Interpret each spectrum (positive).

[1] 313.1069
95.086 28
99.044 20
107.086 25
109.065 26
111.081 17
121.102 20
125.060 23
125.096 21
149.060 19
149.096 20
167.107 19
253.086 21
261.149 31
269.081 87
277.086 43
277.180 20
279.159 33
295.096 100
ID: The ion is C18H17O5+. It comes off at 3.0 min.
Annotated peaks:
95.086 C7H11+
99.044 C5H7O2+
107.086 C8H11+
109.065 C7H9O+
111.081 C7H11O+
125.060 C7H9O2+
149.060 C9H9O2+
149.096 C10H13O+
253.086 C16H13O3+
269.081 C16H13O4+
277.086 C18H13O3+
295.096 C18H15O4+

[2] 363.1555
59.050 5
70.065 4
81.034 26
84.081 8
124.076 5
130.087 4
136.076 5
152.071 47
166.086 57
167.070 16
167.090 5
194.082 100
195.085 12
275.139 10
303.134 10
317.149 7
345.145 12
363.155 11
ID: Likely formula C18H22N2O6 ([M+H]+, ion C18H23N2O6+). It comes off at 2.7 min.
Annotated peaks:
59.050 C3H7O+
70.065 C4H8N+
81.034 C5H5O+
84.081 C5H10N+
124.076 C7H10NO+
130.087 C6H12NO2+
136.076 C8H10NO+
152.071 C8H10NO2+
166.086 C9H12NO2+
167.070 C9H11O3+
194.082 C10H12NO3+
275.139 C15H19N2O3+
303.134 C16H19N2O4+
317.149 C17H21N2O4+
345.145 C18H21N2O5+
363.155 precursor

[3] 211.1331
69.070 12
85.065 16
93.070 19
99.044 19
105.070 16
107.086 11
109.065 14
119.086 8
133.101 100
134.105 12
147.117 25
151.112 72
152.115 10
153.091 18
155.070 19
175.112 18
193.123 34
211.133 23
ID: [M+H]+, C12H18O3, CCC=CCC1C(=O)CCC1CC(=O)O, Jasmonic acid [level 2]. It comes off at 2.6 min.
Annotated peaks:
69.070 C5H9+ (piece *CC=CCC)
85.065 C5H9O+
93.070 C7H9+
105.070 C8H9+
107.086 C8H11+
109.065 C7H9O+
119.086 C9H11+
133.101 C10H13+
147.117 C11H15+
151.112 C10H15O+ (piece *C1CCC(=O)C1CC=CCC)
155.070 C8H11O3+ (piece *CC1C(=O)CCC1CC(=O)O)
175.112 C12H15O+
193.123 C12H17O2+
211.133 precursor

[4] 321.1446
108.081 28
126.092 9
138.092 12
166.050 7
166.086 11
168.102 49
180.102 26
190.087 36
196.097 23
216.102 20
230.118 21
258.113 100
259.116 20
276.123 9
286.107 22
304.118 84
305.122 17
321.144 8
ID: The ion is C16H21N2O5+. It comes off at 3.2 min.
Annotated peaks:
108.081 C7H10N+
126.092 C7H12NO+
138.092 C8H12NO+
166.050 C8H8NO3+
166.086 C9H12NO2+
168.102 C9H14NO2+
180.102 C10H14NO2+
190.087 C11H12NO2+
196.097 C10H14NO3+
216.102 C13H14NO2+
230.118 C14H16NO2+
258.113 C15H16NO3+
276.123 C15H18NO4+
286.107 C16H16NO4+
304.118 C16H18NO5+
321.144 precursor

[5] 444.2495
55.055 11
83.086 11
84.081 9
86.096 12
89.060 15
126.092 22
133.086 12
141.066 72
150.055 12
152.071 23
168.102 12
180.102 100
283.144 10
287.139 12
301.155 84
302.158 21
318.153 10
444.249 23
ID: Tentative composition C24H34N3O5+. It comes off at 3.1 min.
Structure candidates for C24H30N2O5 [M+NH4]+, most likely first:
N-boc-(d)-phenylalanyl-(l)-phenylalanine methyl ester, COC(=O)C(Cc1ccccc1)NC(=O)C(Cc1ccccc1)NC(=O)OC(C)(C)C (14%)
COC(=O)C(Cc1ccccc1)NC(=O)C(CC(C)C)NC(=O)OCc1ccccc1 (5%)
other (81%)
Annotated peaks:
55.055 C4H7+
83.086 C6H11+
84.081 C5H10N+
86.096 C5H12N+
126.092 C7H12NO+
141.066 C6H9N2O2+
150.055 C8H8NO2+
152.071 C8H10NO2+
168.102 C9H14NO2+
180.102 C10H14NO2+
283.144 C17H19N2O2+
287.139 C16H19N2O3+
301.155 C17H21N2O3+
444.249 precursor

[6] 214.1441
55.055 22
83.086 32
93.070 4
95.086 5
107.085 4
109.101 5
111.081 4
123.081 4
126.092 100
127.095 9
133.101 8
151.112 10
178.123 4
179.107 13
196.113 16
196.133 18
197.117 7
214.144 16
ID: The ion is C11H20NO3+. It comes off at 2.7 min.
Annotated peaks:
55.055 C4H7+
83.086 C6H11+
93.070 C7H9+
95.086 C7H11+
109.101 C8H13+
111.081 C7H11O+
123.081 C8H11O+
126.092 C7H12NO+
133.101 C10H13+
151.112 C10H15O+
179.107 C11H15O2+
196.133 C11H18NO2+
214.144 precursor

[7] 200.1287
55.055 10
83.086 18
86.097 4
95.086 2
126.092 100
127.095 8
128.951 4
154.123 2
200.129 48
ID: Likely formula C10H17NO3 ([M+H]+, ion C10H18NO3+). It comes off at 3.1 min.
Annotated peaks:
55.055 C4H7+
83.086 C6H11+
86.097 C5H12N+
126.092 C7H12NO+
200.129 precursor

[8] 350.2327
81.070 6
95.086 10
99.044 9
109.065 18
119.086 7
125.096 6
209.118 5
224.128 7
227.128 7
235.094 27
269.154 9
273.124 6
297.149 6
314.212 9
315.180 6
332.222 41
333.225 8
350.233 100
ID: The ion is C20H32NO4+. It comes off at 3.3 min.
Annotated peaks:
81.070 C6H9+
95.086 C7H11+
99.044 C5H7O2+
109.065 C7H9O+
119.086 C9H11+
125.096 C8H13O+
209.118 C12H17O3+
224.128 C12H18NO3+
227.128 C12H19O4+
269.154 C18H21O2+
314.212 C20H28NO2+
332.222 C20H30NO3+
350.233 precursor

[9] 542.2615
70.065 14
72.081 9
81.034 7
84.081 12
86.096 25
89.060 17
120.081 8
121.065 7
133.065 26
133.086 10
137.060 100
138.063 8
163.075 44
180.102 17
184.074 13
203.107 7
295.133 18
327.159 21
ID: The ion is C26H40NO11+. Class: Lignan glycosides. It comes off at 2.9 min.
Annotated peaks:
81.034 C5H5O+
89.060 C4H9O2+
121.065 C8H9O+
133.065 C9H9O+
133.086 C6H13O3+
137.060 C8H9O2+
163.075 C10H11O2+
180.102 C10H14NO2+
184.074 C9H12O4+•
203.107 C13H15O2+
295.133 C19H19O3+

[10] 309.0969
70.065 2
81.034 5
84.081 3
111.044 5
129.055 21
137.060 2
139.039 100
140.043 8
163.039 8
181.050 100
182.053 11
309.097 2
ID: Tentative composition C15H17O7+. It comes off at 2.5 min.
Annotated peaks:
81.034 C5H5O+
111.044 C6H7O2+
129.055 C6H9O3+
139.039 C7H7O3+
163.039 C9H7O3+
181.050 C9H9O4+
309.097 precursor

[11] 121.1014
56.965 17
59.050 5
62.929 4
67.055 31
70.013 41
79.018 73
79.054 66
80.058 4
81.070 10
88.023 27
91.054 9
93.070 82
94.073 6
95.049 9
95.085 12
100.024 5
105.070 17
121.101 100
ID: The ion is C9H13+. It comes off at 2.6 min.
Annotated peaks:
67.055 C5H7+
79.054 C6H7+
81.070 C6H9+
91.054 C7H7+
93.070 C7H9+
95.085 C7H11+
105.070 C8H9+
121.101 precursor

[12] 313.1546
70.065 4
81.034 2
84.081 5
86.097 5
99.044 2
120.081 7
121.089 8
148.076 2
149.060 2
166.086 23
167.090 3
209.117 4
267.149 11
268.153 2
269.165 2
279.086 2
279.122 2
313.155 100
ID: Likely formula C18H20N2O3 ([M+H]+, ion C18H21N2O3+). It comes off at 2.5 min.
Structure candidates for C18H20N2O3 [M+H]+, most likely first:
Phe-Phe, NC(Cc1ccccc1)C(=O)NC(Cc1ccccc1)C(=O)O (28%)
other (72%)
Annotated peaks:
70.065 C4H8N+
81.034 C5H5O+
84.081 C5H10N+
86.097 C5H12N+
99.044 C5H7O2+
120.081 C8H10N+
121.089 C8H11N+•
148.076 C9H10NO+
149.060 C9H9O2+
166.086 C9H12NO2+
209.117 C12H17O3+
267.149 C17H19N2O+
269.165 C17H21N2O+
313.155 precursor

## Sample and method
Sample origin: Homo sapiens
Instrument: Q Exactive
Study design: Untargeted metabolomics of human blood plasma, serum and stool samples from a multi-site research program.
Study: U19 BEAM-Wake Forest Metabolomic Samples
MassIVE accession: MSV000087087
